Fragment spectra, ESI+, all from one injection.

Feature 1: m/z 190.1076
strong (>30%): 130.086 [C6H12NO2+ (loss of C2H4O2)] 144.102 [C7H14NO2+ (loss of CH2O2)] 190.107 [precursor]
medium (5-30%): 84.076 84.958 86.095 [C5H12N+ (loss of C3H4O4)] 88.035 127.065 129.100 171.064
Composition C8H16NO4+; not identified further. Likely class: Carboxylic acids and derivatives. Elutes at 49 s.

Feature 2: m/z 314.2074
strong (>30%): 215.138 [C10H19N2O3+ (loss of C5H9NO)] 314.207 [precursor]
medium (5-30%): 86.095 116.069 129.099 169.133 [C9H17N2O+ (loss of C6H11NO3)] 185.093 197.129 [C10H17N2O2+ (loss of C5H11NO2)] 201.124 272.171
Ion C15H28N3O4+, likely [M+H]+ of C15H27N3O4; structure open. Elutes at 119 s.
Possible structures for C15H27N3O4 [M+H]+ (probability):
10% Val-Pro-Val, CC(C)C(N)C(=O)N1CCCC1C(=O)NC(C(=O)O)C(C)C
90% other

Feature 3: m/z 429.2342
strong (>30%): 215.139 [C10H19N2O3+] 429.236 [precursor]
medium (5-30%): 86.094 185.090 187.107 [C8H15N2O3+] 203.104 216.140 217.120 [C12H15N3O+•] 330.160 427.247
Ion C19H33N4O7+, likely [M+H]+ of C19H32N4O7; structure open. Elutes at 123 s.

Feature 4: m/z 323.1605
strong (>30%): 164.070 [C9H10NO2+ (loss of C7H13NO3)] 182.081 [C9H12NO3+ (loss of C7H11NO2)]
medium (5-30%): 86.095 124.074 [C7H10NO+ (loss of C9H13NO4)] 136.076 [C8H10NO+ (loss of C8H13NO4)] 143.117 [C7H15N2O+ (loss of C9H8O4)] 165.074 171.113 [C8H15N2O2+ (loss of C8H8O3)] 183.083 323.160 [precursor]
Tentative composition C16H23N2O5+. Elutes at 170 s.

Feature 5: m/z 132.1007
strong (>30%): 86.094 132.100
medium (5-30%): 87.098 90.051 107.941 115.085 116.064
Unknown. Elutes at 217 s.

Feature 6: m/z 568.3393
strong (>30%): 184.073 [C5H15NO4P+] 568.341 [precursor]
medium (5-30%): 86.094 104.103 106.047 125.000 [C2H6O4P+] 146.982 185.075 385.276 [C28H35N+•] 566.323
Composition C30H51NO7P+; not identified further. Likely class: Glycerophospholipids. Elutes at 437 s.

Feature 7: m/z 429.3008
strong (>30%): 411.290 [C27H39O3+ (loss of H2O)] 429.300 [precursor]
medium (5-30%): 155.085 [C12H11+] 173.097 183.117 [C14H15+] 184.075 197.130 353.249 393.284 412.294
Composition C27H41O4+; not identified further. Elutes at 443 s.

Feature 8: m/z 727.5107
strong (>30%): 375.250
medium (5-30%): 372.244 [C27H32O+•] 372.745 376.255 548.374 548.874
weak (<5%): 196.112 317.177 335.189 549.378
Composition C42H72NaO8+; not identified further. Elutes at 516 s.

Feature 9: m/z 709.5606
strong (>30%): 245.227 263.237 [C18H31O+] 337.276 355.283 [C21H39O4+]
medium (5-30%): 123.115 161.131 [C12H17+] 165.164 [C12H21+] 246.229 264.241 356.287
Composition C42H77O8+; not identified further. This ion alone may not settle the call. Elutes at 554 s.

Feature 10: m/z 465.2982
strong (>30%): 183.042 [C5H12O5P+] 339.289 [C21H39O3+ (loss of C2H7O4P)] 447.287 [C23H44O6P+ (loss of H2O)]
medium (5-30%): 127.014 155.010 [C3H8O5P+] 184.042 201.052 [C5H14O6P+] 340.292
weak (<5%): 447.343 448.289
Ion C23H46O7P+, likely [M+H]+ of C23H45O7P; structure open. Likely class: Glycerophospholipids. Elutes at 555 s.
Possible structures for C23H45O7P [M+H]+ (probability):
50% CCCCCCCCC=CCCCCCCCC(=O)OCC(O)COP(=O)(O)OCC
18% CCCCCCCCC=CCCCCCCCC(=O)OCC(O)COP(=O)(OC)OC
32% other

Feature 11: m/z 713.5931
strong (>30%): 265.254 339.290 [C21H39O3+] 357.300 [C21H41O4+]
medium (5-30%): 121.099 135.116 [C10H15+] 247.242 [C18H31+] 266.256 283.265 340.291 358.305
Composition C42H81O8+; not identified further. Likely class: Glycerolipids. Elutes at 593 s.

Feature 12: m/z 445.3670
strong (>30%): 165.090 [C10H13O2+] 427.355 [C29H47O2+ (loss of H2O)] 443.315
medium (5-30%): 149.095 [C10H13O+] 191.098 282.277 289.225 428.356 442.431 443.419
Composition C29H49O3+; not identified further. Likely class: Prenol lipids. Elutes at 611 s.

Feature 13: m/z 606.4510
strong (>30%): 184.073 [C5H15NO4P+] 606.452 [precursor]
medium (5-30%): 104.106 [C5H14NO+] 327.230 603.413 604.443
weak (<5%): 321.216 590.527 603.498 604.387
Fragments are those of a lysophosphatidylcholine. Mass fits LPC 24:1, C32H64NO7P, as [M+H]+. Elutes at 638 s.

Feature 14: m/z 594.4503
strong (>30%): 184.074 [C5H15NO4P+] 592.473 594.449 [precursor]
medium (5-30%): 104.106 [C5H14NO+] 578.829 591.297 591.379 591.418 591.449 592.421
LPC 23:0, C31H64NO7P, [M+H]+; lysophosphatidylcholine by its class-specific fragments. Elutes at 661 s.

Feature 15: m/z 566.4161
strong (>30%): 425.400 566.421 [precursor]
medium (5-30%): 216.069 282.278 [C18H36NO+] 300.290 [C18H38NO2+] 394.406 426.402 548.410 551.408 563.426
Lipid: LPE 24:0 (C29H60NO7P, [M+H]+). Elutes at 678 s.

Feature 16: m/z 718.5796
strong (>30%): 184.073 [C9H12O4+•] 538.519 [C34H68NO3+ (loss of C6H12O6)] 556.530 [C34H70NO4+ (loss of C6H10O5)] 557.534
medium (5-30%): 282.278 [C18H36NO+] 300.290 [C18H38NO2+] 539.520 557.476 [C33H65O6+ (loss of C7H15NO3)] 715.508 718.582 [precursor]
Level 4: C40H79NO9 | [M+H]+. Elutes at 727 s.

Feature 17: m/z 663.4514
strong (>30%): 383.141 [C22H24O4P+] 439.204 [C26H32O4P+] 495.265 [C30H40O4P+ (loss of C12H24)] 551.329 [C34H48O4P+ (loss of C8H16)] 552.337 [C34H49O4P+•] 607.392 [C38H56O4P+ (loss of C4H8)] 663.453 [precursor]
medium (5-30%): 327.076 [C18H16O4P+] 496.265 608.395 [C38H57O4P+•]
C42H63O4P, [M+H]+: Tris(2,4-di-tert-butylphenyl)phosphate or an isomer (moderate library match). CC(C)(C)c1ccc(OP(=O)(Oc2ccc(C(C)(C)C)cc2C(C)(C)C)Oc2ccc(C(C)(C)C)cc2C(C)(C)C)c(C(C)(C)C)c1. Class: Organic phosphoric acids and derivatives. Elutes at 738 s.

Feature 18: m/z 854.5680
strong (>30%): 184.073 [C5H15NO4P+] 854.568 [precursor]
medium (5-30%): 185.077
weak (<5%): 124.997 186.079 808.002 809.003 850.615
PC 42:10, C50H80NO8P, [M+H]+; phosphatidylcholine by its class-specific fragments. Elutes at 740 s.

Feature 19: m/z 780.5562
strong (>30%): 184.073 [C5H15NO4P+]
medium (5-30%): 185.076 780.558 [precursor]
weak (<5%): 124.999 186.078 719.446 776.516 777.552 777.591 778.563
Lipid: PC 36:5 (C44H78NO8P, [M+H]+). Elutes at 757 s.

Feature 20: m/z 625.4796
strong (>30%): 625.480 [precursor]
weak (<5%): 115.085 247.131 275.164 [C17H23O3+] 289.177 [C16H26NaO3+] 318.218 [C20H30O3+•] 346.245 365.316 383.328 623.462
Composition C38H66NaO5+; not identified further. This ion alone may not settle the call. Elutes at 768 s.

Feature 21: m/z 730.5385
strong (>30%): 184.073 [C5H15NO4P+] 730.537 [precursor]
medium (5-30%): 727.554
weak (<5%): 125.000 132.103 185.075 264.269 282.280 726.559 728.546
Fragments are those of a phosphatidylcholine. Mass fits PC 32:2, C40H76NO8P, as [M+H]+. Elutes at 769 s.

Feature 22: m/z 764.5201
strong (>30%): 623.503 [C41H67O4+ (loss of C2H8NO4P)] 624.506 764.521 [precursor]
medium (5-30%): 184.073 [C5H15NO4P+] 239.235 [C16H31O+] 625.506
weak (<5%): 101.071 107.084 282.278 [C18H36NO+] 313.272
Composition C43H75NO8P+; not identified further. Likely class: Glycerophospholipids. Elutes at 770 s.

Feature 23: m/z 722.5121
strong (>30%): 184.075 [C12H10NO+] 359.258 [C23H35O3+] 364.262 [C25H34NO+] 542.496 666.482 [C38H69NO6P+ (loss of C3H4O)] 722.509 [precursor]
medium (5-30%): 146.983 [C4H4O4P+] 360.261 581.499 719.527
Composition C41H73NO7P+; not identified further. Likely class: Glycerophospholipids. Elutes at 771 s.

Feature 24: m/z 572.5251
strong (>30%): 282.279 [C18H36NO+] 572.525 [precursor]
medium (5-30%): 264.270 265.271 283.282 300.289 [C18H38NO2+] 536.507 554.512 [C34H68NO4+ (loss of H2O)] 555.520 569.419
Ion C34H70NO5+, likely [M+H]+ of C34H69NO5; structure open. Elutes at 772 s.

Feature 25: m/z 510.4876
strong (>30%): 264.269 [C18H34N+] 492.478 [C32H62NO2+ (loss of H2O)]
medium (5-30%): 228.232 [C14H30NO+] 236.237 [C16H30N+] 252.273 265.273 282.280 [C18H36NO+] 283.282 474.465 [C32H60NO+ (loss of 2 H2O)] 493.481
Fragments are those of a ceramide. Mass fits Cer 18:1;O2/14:0, C32H63NO3, as [M+H]+. Elutes at 782 s.

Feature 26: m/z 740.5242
strong (>30%): 599.505 600.510 [C35H71NO4P+ (loss of C6H4O4)] 740.524 [precursor]
medium (5-30%): 184.072 [C5H15NO4P+] 203.180 313.276 [C22H35N+•] 314.281 737.478 737.542 738.545
Composition C41H75NO8P+; not identified further. Likely class: Glycerophospholipids. Elutes at 788 s.

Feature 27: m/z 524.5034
strong (>30%): 250.256 264.268 [C18H34N+] 506.491 [C33H64NO2+ (loss of H2O)]
medium (5-30%): 238.253 251.253 252.269 265.270 268.264 282.277 [C18H36NO+] 507.500
Head-group and chain ions give ceramide: Cer 18:1;O2/15:0, C33H65NO3, [M+H]+. Elutes at 811 s.

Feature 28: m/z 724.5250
strong (>30%): 361.273 [C23H37O3+] 364.260 [C18H39NO4P+] 724.526 [precursor]
medium (5-30%): 203.179 [C15H23+] 266.285 362.276 365.265 484.282 [C25H43NO6P+] 583.507 [C39H67O3+ (loss of C2H8NO4P)] 584.513 [C35H71NO3P+ (loss of C6H4O4)]
Ion C41H75NO7P+, likely [M+H]+ of C41H74NO7P; structure open. Likely class: Glycerophospholipids. Elutes at 826 s.

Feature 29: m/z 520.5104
strong (>30%): 264.268 [C18H34N+] 520.507 [precursor]
medium (5-30%): 252.265 265.273 282.278 [C18H36NO+] 502.506
weak (<5%): 253.274 266.271 283.283 503.500
Tentative composition C34H66NO2+. This ion alone may not settle the call. Elutes at 832 s.

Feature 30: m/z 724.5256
strong (>30%): 361.274 [C23H37O3+] 364.259 [C18H39NO4P+] 724.526 [precursor]
medium (5-30%): 133.099 203.180 266.287 362.277 365.267 [C22H37O4+] 484.284 583.504 [C39H67O3+ (loss of C2H8NO4P)]
Ion C41H75NO7P+, likely [M+H]+ of C41H74NO7P; structure open. Likely class: Glycerophospholipids. Elutes at 856 s.

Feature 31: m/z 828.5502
strong (>30%): 645.484 828.550 [precursor]
medium (5-30%): 86.094 146.981 [C2H5NaO4P+] 184.072 [C9H12O4+•] 623.504 646.488 647.491 769.476 [C43H71NaO8P+ (loss of C3H9N)] 770.481
Composition C46H80NNaO8P+; not identified further. Likely class: Glycerophospholipids. Elutes at 878 s.

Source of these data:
Species: Mus musculus
Acquired on: maXis
Method: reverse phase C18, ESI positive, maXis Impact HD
Health: NASH, HCC, no IgA
Extract: ethanol-water (9:1)
Strain: C57Bl/6
Genotype: Iga knockout
Material: feces
Treatment: high-fat diet
Antibiotics: none
Time: 11 months
Data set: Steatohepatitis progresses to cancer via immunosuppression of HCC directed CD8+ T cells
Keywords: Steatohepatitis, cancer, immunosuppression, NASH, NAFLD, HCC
